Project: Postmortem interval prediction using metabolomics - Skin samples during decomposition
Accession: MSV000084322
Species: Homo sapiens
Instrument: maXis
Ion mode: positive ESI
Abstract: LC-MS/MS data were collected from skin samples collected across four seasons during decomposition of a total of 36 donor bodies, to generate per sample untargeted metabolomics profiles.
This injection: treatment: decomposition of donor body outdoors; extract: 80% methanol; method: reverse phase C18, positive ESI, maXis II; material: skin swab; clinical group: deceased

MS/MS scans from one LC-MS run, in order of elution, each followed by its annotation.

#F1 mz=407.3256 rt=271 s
{"peak_mz": [407.325,389.312,235.216,390.317,363.304,165.139,259.217,247.212,191.149,371.301,235.182,189.139,391.320,405.292,273.229,293.218,203.154,221.190,193.124,364.304,192.152,390.244], "i": [1.000,0.207,0.063,0.057,0.025,0.024,0.022,0.019,0.018,0.017,0.014,0.012,0.010,0.010,0.010,0.008,0.008,0.008,0.007,0.007,0.007,0.007], "assignment": ["C24H43N2O3+ (precursor)","C24H41N2O2+ loss of H2O","C15H27N2+ loss of C9H16O3","","C22H39N2O2+ loss of C2H4O","C10H17N2+","C17H27N2+ loss of C7H16O3","","","","C14H23N2O+ loss of C10H20O2","C12H17N2+","","","","","","","","","",""]}
ID: Best ion formula, uncertain: C24H43N2O3+.

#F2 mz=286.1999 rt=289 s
{"peak_mz": [268.190,189.111,286.201,269.201,240.190,171.099,88.040,190.113,251.191,170.118,125.094,128.107,250.181,269.166,188.130,97.100,222.182,88.114,172.128,152.107,100.037,118.047], "i": [1.000,0.707,0.513,0.187,0.152,0.146,0.144,0.129,0.124,0.114,0.104,0.075,0.065,0.062,0.059,0.052,0.050,0.038,0.036,0.035,0.034,0.031], "assignment": ["C15H26NO3+ loss of H2O","C9H17O4+ loss of C6H11N","C15H28NO4+ (precursor)","","","","C3H6NO2+ loss of C12H22O2","","","C9H16NO2+ loss of C6H12O2","","C7H14NO+ loss of C8H14O3","C15H24NO2+ loss of 2 H2O","","C9H18NO3+ loss of C6H10O","C7H13+ loss of C8H15NO4","","","","","",""]}
ID: The ion is C15H28NO4+.

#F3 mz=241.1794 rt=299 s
{"peak_mz": [223.169,127.075,195.173,241.176,113.095,95.084,164.076,177.163,97.064,205.160,224.173,122.066,163.070,223.107,105.033,128.080,153.084,121.105,177.113,188.147,106.042,149.096], "i": [1.000,0.750,0.323,0.160,0.131,0.130,0.130,0.122,0.115,0.094,0.083,0.060,0.060,0.053,0.049,0.046,0.045,0.044,0.044,0.042,0.042,0.041], "assignment": ["C14H23O2+ loss of H2O","C7H11O2+ loss of C7H14O","C13H23O+ loss of CH2O2","","C7H13O+ loss of C7H12O2","C7H11+ loss of C7H14O3","","C13H21+ loss of CH2O2 + H2O","C6H9O+ loss of C8H16O2","C14H21O+ loss of 2 H2O","","","","","C7H5O+ loss of C7H20O2","","","","","","",""]}
ID: C14H25O3+; most likely C14H24O3 as [M+H]+. No structure assigned.

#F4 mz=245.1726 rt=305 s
{"peak_mz": [245.173,189.110,125.097,171.101,97.102,227.163,190.113,135.081,153.089,143.106,107.084,126.095], "i": [1.000,0.570,0.142,0.077,0.075,0.064,0.042,0.041,0.039,0.038,0.018,0.011], "assignment": ["C13H25O4+ (precursor)","C9H17O4+ loss of C4H8","C8H13O+ loss of C5H12O3","C9H15O3+ loss of C4H10O","C7H13+ loss of C6H12O4","C13H23O3+ loss of H2O","","","","C8H15O2+ loss of C5H10O2","",""]}
ID: C13H25O4+; most likely C13H24O4 as [M+H]+. No structure assigned.

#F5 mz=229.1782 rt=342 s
{"peak_mz": [173.117,109.100,101.024,155.108,229.178,173.087,174.123,174.096,211.132,174.074,137.094,113.043,88.109,100.998,111.084,113.097,94.077,157.092,157.063,95.064,110.976,149.060], "i": [1.000,0.341,0.182,0.163,0.150,0.119,0.107,0.084,0.053,0.052,0.050,0.045,0.044,0.043,0.040,0.037,0.034,0.034,0.030,0.027,0.026,0.026], "assignment": ["C9H17O3+ loss of C4H8","C8H13+ loss of C5H12O3","C4H5O3+ loss of C9H20","C9H15O2+ loss of C4H10O","C13H25O3+ (precursor)","","","","","","","","","","","","","","","","",""]}
ID: C13H25O3+; most likely C13H24O3 as [M+H]+. No structure assigned.
Ranked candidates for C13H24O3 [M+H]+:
butyl 8-oxononanoate, CCCCOC(=O)CCCCCCC(C)=O, p=0.07
butyl 3-oxononanoate, CCCCCCC(=O)CC(=O)OCCCC, p=0.03
other, p=0.90
